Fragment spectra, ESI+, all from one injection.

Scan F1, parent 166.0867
84.9582|60 107.0484|40 120.0814|999 [C8H10N+]
121.0853|167 125.9874|40 131.0478|47 [C9H7O+]
144.0017|52 149.0605|107 [C9H9O2+] 156.0556|36
166.0871|870 [precursor]
Assignment: Likely formula C9H11NO2 ([M+H]+, ion C9H12NO2+). Retention 48 s.
Chance of each structure: Cinnamic acid, O=C(O)C=Cc1ccccc1 as [M+NH4]+ (0.10) | Phenylalanine, NC(Cc1ccccc1)C(=O)O as [M+H]+ (0.05) | something else (0.85)

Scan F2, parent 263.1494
97.1015|125 [C7H13+] 125.0969|245 [C8H13O+] 171.1026|347 [C9H15O3+]
173.0625|96 189.1134|392 [C9H17O4+] 205.0870|121
227.1286|939 [C12H19O4+] 228.1294|181 245.1400|999 [C12H21O5+]
246.1414|121
Assignment: Likely formula C12H22O6 ([M+H]+, ion C12H23O6+). Retention 184 s.

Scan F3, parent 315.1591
107.0503|999 [C7H7O+] 108.0527|92 121.0687|153
133.0648|478 [C9H9O+] 149.0609|255 [C9H9O2+] 150.0605|101
237.0996|89 297.1469|184 [C19H21O3+] 300.0612|84
315.1606|105 [precursor]
Assignment: The ion is C19H23O4+. Retention 198 s.
Chance of each structure for C19H22O4 [M+H]+: Platyphyllonol, O=C(CCc1ccc(O)cc1)CC(O)CCc1ccc(O)cc1 (0.14) | something else (0.86)

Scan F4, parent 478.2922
95.0857|67 [C7H11+] 123.1193|55 306.2828|55
337.2732|999 [C21H37O3+] 338.2759|346 339.2783|78
476.2904|52 476.3282|167 476.4128|49
478.2886|228 [precursor]
Assignment: The ion is C23H45NO7P+. Retention 331 s.

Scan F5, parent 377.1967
99.0463|34 111.1129|32 207.0690|31
240.0905|34 269.2473|32 290.1497|35
297.2416|999 [C16H34NaO3+] 298.2426|132 345.2339|32
377.1938|70 [precursor]
Assignment: Likely formula C16H34O6S ([M+Na]+, ion C16H34NaO6S+). Retention 347 s.
Chance of each structure for C16H34O6S [M+Na]+: 2-(2-dodecoxyethoxy)ethyl hydrogen sulfate, CCCCCCCCCCCCOCCOCCOS(=O)(=O)O (0.46) | something else (0.54)

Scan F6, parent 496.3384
104.1078|328 [C5H14NO+] 151.0991|39 162.9753|37
184.0744|653 185.0790|63 186.0720|41
230.2458|52 [C14H32NO+] 313.2717|64 [C19H37O3+] 478.3269|66 [C24H49NO6P+]
496.3408|999 [precursor]
Assignment: The ion is C24H51NO7P+. Retention 349 s.

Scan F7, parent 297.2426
135.1215|204 153.1285|403 [C10H17O+] 169.1574|157 [C11H21O+]
177.0634|134 183.1404|155 219.2105|147 [C16H27+]
243.2080|175 [C18H27+] 251.2362|264 [C17H31O+] 279.2323|999 [C18H31O2+]
280.2326|246
Assignment: The ion is C18H33O3+. Retention 391 s.

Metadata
Sample origin: Homo sapiens
MS platform: maXis
Time: 4 months after first collection (Time2)
Extract: ethanol-water (1:1)
Material: hand skin swab
Method: maXis Impact, ESI positive
Dataset: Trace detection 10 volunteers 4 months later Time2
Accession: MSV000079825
